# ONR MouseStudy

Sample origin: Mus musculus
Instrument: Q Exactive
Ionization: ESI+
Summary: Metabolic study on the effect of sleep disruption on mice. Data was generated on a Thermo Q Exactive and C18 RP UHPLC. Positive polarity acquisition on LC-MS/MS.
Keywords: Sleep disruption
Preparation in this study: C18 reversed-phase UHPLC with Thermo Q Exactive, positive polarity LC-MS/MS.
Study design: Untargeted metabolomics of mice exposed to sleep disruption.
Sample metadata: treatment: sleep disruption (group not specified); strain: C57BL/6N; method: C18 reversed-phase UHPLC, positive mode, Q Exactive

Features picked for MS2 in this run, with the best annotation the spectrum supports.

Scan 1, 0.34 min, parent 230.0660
[80.0496, 26] C5H6N+
[89.0233, 7] C3H5O3+
[108.0443, 4] C6H6NO+
[113.9637, 4]
[124.0393, 65] C6H6NO2+
[125.0426, 4]
[135.0313, 7]
[136.0393, 40] C7H6NO2+ (loss of C2H6O4)
[142.0498, 11] C6H8NO3+ (loss of C3H4O3)
[142.0863, 5] C7H12NO2+ (loss of C2O4)
[152.0341, 9] C7H6NO3+ (loss of C2H6O3)
[180.0291, 100] C8H6NO4+ (loss of CH6O2)
[181.0326, 11]
[198.0396, 75] C8H8NO5+ (loss of CH4O)
[199.0431, 8]
[212.0553, 53] C9H10NO5+ (loss of H2O)
[213.0587, 6]
[230.0658, 28] C9H12NO6+ precursor
Result: The ion is C9H12NO6+.

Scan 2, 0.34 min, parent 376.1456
[57.0340, 5] C3H5O+
[69.0338, 15] C4H5O+
[71.0494, 13] C4H7O+
[73.0286, 5] C3H5O2+
[85.0285, 69] C4H5O2+
[86.0319, 4]
[87.0442, 4] C4H7O2+
[91.0389, 4] C3H7O3+
[97.0284, 100] C5H5O2+
[98.0317, 8]
[99.0439, 4] C5H7O2+
[109.0284, 5] C6H5O2+
[115.0390, 27] C5H7O3+
[127.0389, 22] C6H7O3+
[129.0545, 10] C6H9O3+
[133.0494, 11] C5H9O4+
[143.0337, 10] C6H7O4+
[145.0495, 44] C6H9O4+
[161.0444, 25] C6H9O5+
[163.0602, 12] C6H11O5+
[179.0548, 8] C6H11O6+
[345.0793, 21]
[359.0954, 6]
Result: C12H26NO12+; most likely C12H22O12 as [M+NH4]+. No structure assigned.
Structure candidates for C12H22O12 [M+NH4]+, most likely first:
  27% Lactobionic acid, O=C(O)C(O)C(O)C(OC1OC(CO)C(O)C(O)C1O)C(O)CO
  6% OC1C(O)C(O)C(OOC2C(O)C(O)C(O)C(O)C2O)C(O)C1O
  4% OCC1OC(O)C(O)C(O)C1OC1OC(O)(CO)C(O)C(O)C1O
  3% OC1OC(COOC2C(O)C(O)C(O)C(O)C2O)C(O)C(O)C1O
  60% other

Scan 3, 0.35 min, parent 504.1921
[57.0340, 8] C3H5O+
[69.0338, 5] C4H5O+
[71.0494, 53] C4H7O+
[75.0442, 4] C3H7O2+
[83.0493, 8] C5H7O+
[85.0285, 100] C4H5O2+
[86.0319, 4]
[97.0284, 38] C5H5O2+
[111.0440, 9] C6H7O2+
[115.0389, 9] C5H7O3+
[127.0390, 14] C6H7O3+
[129.0545, 45] C6H9O3+
[143.0340, 5] C6H7O4+
[145.0495, 19] C6H9O4+
[147.0651, 12] C6H11O4+
[161.0444, 12] C6H9O5+
[163.0601, 5] C6H11O5+
[164.0915, 6] C6H14NO4+
[447.3468, 4]
Result: C18H34NO15+; most likely C18H30O15 as [M+NH4]+. No structure assigned.

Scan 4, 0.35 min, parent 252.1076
[57.0339, 11] C3H5O+
[60.0449, 11] C2H6NO+
[69.0339, 13] C4H5O+
[71.0495, 22] C4H7O+
[75.0443, 9] C3H7O2+
[82.0653, 15] C5H8N+
[83.0492, 9] C5H7O+
[84.0445, 6] C4H6NO+
[85.0285, 50] C4H5O2+
[87.0440, 14] C4H7O2+
[96.0443, 10] C5H6NO+
[97.0284, 17] C5H5O2+
[103.0388, 9] C4H7O3+
[104.1069, 46] C5H14NO+
[110.0600, 27] C6H8NO+
[114.0549, 8] C5H8NO2+
[124.0394, 6] C6H6NO2+
[126.0549, 23] C6H8NO2+
[128.0709, 9] C6H10NO2+
[129.0547, 10] C6H9O3+
[132.1018, 11] C6H14NO2+
[136.0618, 13]
[138.0548, 21] C7H8NO2+
[144.0654, 12] C6H10NO3+
[154.0497, 19] C7H8NO3+ (loss of C2H10O4)
[156.0658, 24] C7H10NO3+ (loss of C2H8O4)
[160.0606, 8] C6H10NO4+ (loss of C3H8O3)
[165.0659, 9]
[174.0764, 9] C7H12NO4+ (loss of C2H6O3)
[184.0604, 69] C8H10NO4+ (loss of CH8O3)
[202.0710, 35] C8H12NO5+ (loss of CH6O2)
[216.0869, 100] C9H14NO5+ (loss of 2 H2O)
[217.0905, 12]
[220.0814, 7] C8H14NO6+ (loss of CH4O)
[234.0969, 40] C9H16NO6+ (loss of H2O)
[252.1078, 40] C9H18NO7+ precursor
Result: C9H18NO7+; most likely C9H17NO7 as [M+H]+. No structure assigned.

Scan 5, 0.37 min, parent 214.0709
[70.0654, 9] C4H8N+
[85.0286, 9] C4H5O2+
[113.9637, 8]
[131.9742, 4]
[136.0393, 27] C7H6NO2+ (loss of C2H6O3)
[150.0550, 10] C8H8NO2+ (loss of CH2O2 + H2O)
[154.0497, 6] C7H8NO3+ (loss of C2H4O2)
[164.0341, 5] C8H6NO3+ (loss of CH6O2)
[182.0448, 21] C8H8NO4+ (loss of CH4O)
[184.0604, 7] C8H10NO4+ (loss of CH2O)
[196.0604, 100] C9H10NO4+ (loss of H2O)
[197.0636, 11]
[214.0709, 33] C9H12NO5+ precursor
Result: The ion is C9H12NO5+.

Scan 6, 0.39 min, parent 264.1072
[57.0340, 11] C3H5O+
[68.0498, 23] C4H6N+
[69.0339, 11] C4H5O+
[70.0655, 11] C4H8N+
[71.0494, 8] C4H7O+
[73.0287, 12] C3H5O2+
[80.0497, 24] C5H6N+
[84.0445, 35] C4H6NO+
[85.0286, 27] C4H5O2+
[86.0602, 9] C4H8NO+
[96.0444, 33] C5H6NO+
[97.0285, 12] C5H5O2+
[98.0237, 22] C4H4NO2+
[98.0601, 24] C5H8NO+
[99.0441, 8] C5H7O2+
[108.0444, 63] C6H6NO+
[112.0391, 8] C5H6NO2+
[117.0547, 9] C5H9O3+
[124.0394, 52] C6H6NO2+
[126.0550, 33] C6H8NO2+
[136.0393, 100] C7H6NO2+
[138.0550, 9] C7H8NO2+
[140.0704, 14] C7H10NO2+
[142.0499, 18] C6H8NO3+
[152.0572, 8]
[154.0499, 84] C7H8NO3+
[155.0532, 9]
[156.0655, 32] C7H10NO3+
[168.0656, 33] C8H10NO3+ (loss of C2H8O4)
[172.0606, 12] C7H10NO4+ (loss of C3H8O3)
[182.0451, 11] C8H8NO4+ (loss of C2H10O3)
[186.0762, 33] C8H12NO4+ (loss of C2H6O3)
[200.0551, 19] C8H10NO5+ (loss of C2H8O2)
[214.0713, 27] C9H12NO5+ (loss of CH6O2)
[232.0818, 16] C9H14NO6+ (loss of CH4O)
[264.1063, 17] C10H18NO7+ precursor
Result: The ion is C10H18NO7+.

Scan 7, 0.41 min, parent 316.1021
[85.0284, 5] C4H5O2+
[97.0284, 2] C5H5O2+
[124.0393, 3] C6H6NO2+
[136.0392, 1] C7H6NO2+
[142.0499, 30] C6H8NO3+
[143.0340, 1] C6H7O4+
[143.0534, 2]
[152.0347, 5] C7H6NO3+
[174.9914, 8]
[182.0444, 2] C8H8NO4+
[193.0019, 6]
[196.0599, 5] C9H10NO4+
[208.0605, 4] C10H10NO4+
[208.0943, 1]
[218.0449, 1] C11H8NO4+ (loss of C2H10O4)
[220.0603, 1] C11H10NO4+ (loss of C2H8O4)
[236.0554, 24] C11H10NO5+ (loss of C2H8O3)
[237.0594, 3]
[238.0712, 2] C11H12NO5+ (loss of C2H6O3)
[242.0644, 3] C10H12NO6+ (loss of C3H6O2)
[254.0658, 2] C11H12NO6+ (loss of C2H6O2)
[266.0663, 5] C12H12NO6+ (loss of CH6O2)
[284.0759, 25] C12H14NO7+ (loss of CH4O)
[285.0792, 3]
[286.0926, 3] C12H16NO7+ (loss of CH2O)
[298.0915, 2] C13H16NO7+ (loss of H2O)
[298.1262, 3]
[316.1025, 100] C13H18NO8+ precursor
Result: Ion formula probably C13H18NO8+.

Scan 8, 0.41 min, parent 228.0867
[60.0812, 7] C3H10N+
[70.0654, 10] C4H8N+
[79.0544, 4] C6H7+
[87.0442, 7] C4H7O2+
[124.0392, 7] C6H6NO2+
[136.0393, 100] C7H6NO2+ (loss of C3H8O3)
[137.0430, 8]
[142.0863, 26] C7H12NO2+ (loss of C3H2O3)
[150.0549, 16] C8H8NO2+ (loss of C2H6O3)
[167.0703, 15] C9H11O3+ (loss of CH3NO2)
[177.0544, 6]
[178.0495, 9] C9H8NO3+ (loss of CH6O2)
[192.0655, 5] C10H10NO3+ (loss of 2 H2O)
[196.0604, 66] C9H10NO4+ (loss of CH4O)
[197.0640, 7]
[201.0333, 9]
[210.0761, 57] C10H12NO4+ (loss of H2O)
[211.0794, 7]
[228.0867, 69] C10H14NO5+ precursor
Result: Ion formula probably C10H14NO5+.

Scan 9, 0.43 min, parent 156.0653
[55.0183, 8] C3H3O+
[55.0548, 7] C4H7+
[56.9653, 35]
[58.0656, 17] C3H8N+ (loss of C4H2O3)
[67.0546, 25] C5H7+ (loss of C2H3NO3)
[69.0339, 7] C4H5O+ (loss of C3H5NO2)
[69.0702, 10] C5H9+ (loss of C2HNO3)
[71.0494, 7] C4H7O+ (loss of C3H3NO2)
[72.9375, 14]
[79.0545, 24] C6H7+ (loss of CH3NO3)
[81.0336, 7] C5H5O+ (loss of C2H5NO2)
[81.0699, 7] C6H9+ (loss of CHNO3)
[83.0493, 15] C5H7O+ (loss of C2H3NO2)
[90.9477, 8]
[93.0700, 9]
[95.0491, 28] C6H7O+ (loss of CH3NO2)
[96.0443, 6] C5H6NO+ (loss of C2H4O2)
[97.0284, 15] C5H5O2+ (loss of C2H5NO)
[97.0648, 41] C6H9O+ (loss of CHNO2)
[103.0230, 8]
[111.0440, 22] C6H7O2+ (loss of CH3NO)
[111.0805, 6]
[113.9637, 26]
[117.0202, 15]
[124.0393, 40] C6H6NO2+ (loss of CH4O)
[127.0390, 12] C6H7O3+ (loss of CH3N)
[129.0182, 26]
[131.9742, 11]
[134.0487, 7]
[138.0917, 6]
[139.0390, 19] C7H7O3+ (loss of NH3)
[141.0420, 53] C6H7NO3+•
[141.0544, 18]
[143.0339, 6]
[153.0224, 7]
[156.0655, 100] C7H10NO3+ precursor
Result: The ion is C7H10NO3+.

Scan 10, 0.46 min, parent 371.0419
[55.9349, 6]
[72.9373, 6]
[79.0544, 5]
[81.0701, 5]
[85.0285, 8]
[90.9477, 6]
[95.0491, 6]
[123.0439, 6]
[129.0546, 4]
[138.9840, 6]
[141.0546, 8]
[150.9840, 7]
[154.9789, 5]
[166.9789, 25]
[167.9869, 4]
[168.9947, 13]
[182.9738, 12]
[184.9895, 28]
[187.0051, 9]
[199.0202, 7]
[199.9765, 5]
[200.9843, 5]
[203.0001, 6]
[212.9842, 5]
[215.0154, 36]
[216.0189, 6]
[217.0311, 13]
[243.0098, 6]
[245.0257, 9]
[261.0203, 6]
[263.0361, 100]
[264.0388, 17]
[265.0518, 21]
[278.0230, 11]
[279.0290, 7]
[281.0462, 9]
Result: Unassigned.

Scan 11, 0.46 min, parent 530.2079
[57.0341, 10] C3H5O+
[71.0494, 78] C4H7O+
[85.0285, 100] C4H5O2+
[86.0317, 4]
[96.0444, 5] C5H6NO+
[97.0282, 6] C5H5O2+
[114.0551, 6] C5H8NO2+
[129.0545, 26] C6H9O3+
[140.0684, 5]
[164.0703, 7] C9H10NO2+
[180.0655, 8] C9H10NO3+
[192.0651, 4] C10H10NO3+
[198.0760, 7] C9H12NO4+
[210.0761, 9] C10H12NO4+
[213.0067, 4]
[226.0719, 8] C10H12NO5+
[228.0870, 5] C10H14NO5+
[238.0707, 9] C11H12NO5+
[256.0814, 18] C11H14NO6+
[258.0970, 15] C11H16NO6+
[263.0360, 14]
[265.0513, 6] C16H9O4+
[270.0970, 17] C12H16NO6+
[279.0268, 6]
[288.1072, 51] C12H18NO7+
[289.1109, 7]
[306.1176, 69] C12H20NO8+
[307.1207, 10]
[316.1026, 8]
[334.1125, 10] C13H20NO9+
[348.1286, 8] C14H22NO9+
[366.1398, 17] C14H24NO10+
[384.1510, 17] C14H26NO11+
[480.1695, 4] C19H30NO13+ (loss of CH6O2)
[512.2007, 6] C20H34NO14+ (loss of H2O)
[530.2073, 8] C20H36NO15+ precursor
Result: C20H36NO15+; most likely C20H35NO15 as [M+H]+. No structure assigned.

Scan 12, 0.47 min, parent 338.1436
[67.0546, 11] C5H7+
[79.0545, 5] C6H7+
[85.0285, 10] C4H5O2+
[95.0491, 70] C6H7O+
[96.0524, 5]
[97.0648, 6] C6H9O+
[105.0336, 6] C7H5O+
[123.0440, 55] C7H7O2+
[124.0473, 5]
[141.0546, 100] C7H9O3+
[142.0580, 10]
[159.0653, 22] C7H11O4+
[167.0463, 6]
[180.0359, 4]
[189.0417, 5]
[247.0815, 4] C10H15O7+ (loss of C3H9NO2)
Result: C13H24NO9+; most likely C13H20O9 as [M+NH4]+. No structure assigned.

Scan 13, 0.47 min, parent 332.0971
[85.0285, 7] C4H5O2+
[97.0284, 4] C5H5O2+
[128.0342, 10] C5H6NO3+
[178.0500, 6] C9H8NO3+
[194.0448, 6] C9H8NO4+
[206.0445, 6] C10H8NO4+
[222.0399, 4] C10H8NO5+
[224.0557, 7] C10H10NO5+
[252.0496, 5] C11H10NO6+ (loss of C2H8O3)
[270.0605, 36] C11H12NO7+ (loss of C2H6O2)
[271.0640, 4]
[302.0863, 100] C12H16NO8+ (loss of CH2O)
[303.0900, 15]
[332.0984, 8] C13H18NO9+ precursor
Result: Ion formula probably C13H18NO9+.

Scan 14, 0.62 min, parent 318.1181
[107.0491, 100] C7H7O+
[108.0525, 7]
[157.0496, 12] C7H9O4+
Result: Ion formula probably C13H20NO8+.

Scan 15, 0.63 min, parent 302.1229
[84.0444, 22] C4H6NO+
[96.0444, 21] C5H6NO+
[102.0913, 28] C5H12NO+
[107.0491, 91] C7H7O+
[114.0550, 30] C5H8NO2+
[132.0654, 15] C5H10NO3+
[142.0498, 10] C6H8NO3+
[160.0605, 72] C6H10NO4+
[178.0710, 100] C6H12NO5+
[179.0748, 7]
[196.0815, 10] C6H14NO6+
Result: The ion is C13H20NO7+.

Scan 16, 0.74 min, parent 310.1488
[79.0544, 4] C6H7+
[81.0701, 100] C6H9+
[85.0285, 36] C4H5O2+
[97.0285, 14] C5H5O2+
[97.0649, 4] C6H9O+
[99.0805, 22] C6H11O+
[103.0389, 5] C4H7O3+
[121.0283, 9] C7H5O2+
[127.0753, 10] C7H11O2+
[131.0337, 10] C5H7O4+
[141.0183, 23] C6H5O4+
[147.0440, 9]
[148.1121, 8]
[157.0865, 20] C8H13O3+
[159.0285, 23] C6H7O5+
[177.0392, 63] C6H9O6+
[178.0428, 4]
[257.1012, 21] C12H17O6+ (loss of 2 H2O + NH3)
[274.0918, 4]
[275.1136, 8] C12H19O7+ (loss of H2O + NH3)
[292.1394, 13] C12H22NO7+ (loss of H2O)
[310.1491, 5] C12H24NO8+ precursor
Result: C12H24NO8+; most likely C12H20O8 as [M+NH4]+. No structure assigned.

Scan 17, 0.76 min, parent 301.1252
[86.0964, 4]
[102.0913, 29]
[107.0491, 74] C7H7O+
[121.0282, 10] C7H5O2+
[123.1168, 10] C9H15+
[135.0438, 4] C8H7O2+
[178.0712, 5]
[203.0225, 14]
[203.0761, 7]
[221.0337, 4]
[301.1250, 100] C12H22NaO7+ precursor
Result: C12H22NaO7+; most likely C12H22O7 as [M+Na]+. No structure assigned. Another ion of the same compound would help confirm this.

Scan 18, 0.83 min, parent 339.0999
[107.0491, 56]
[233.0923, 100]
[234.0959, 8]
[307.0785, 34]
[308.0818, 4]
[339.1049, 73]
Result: Not annotated.
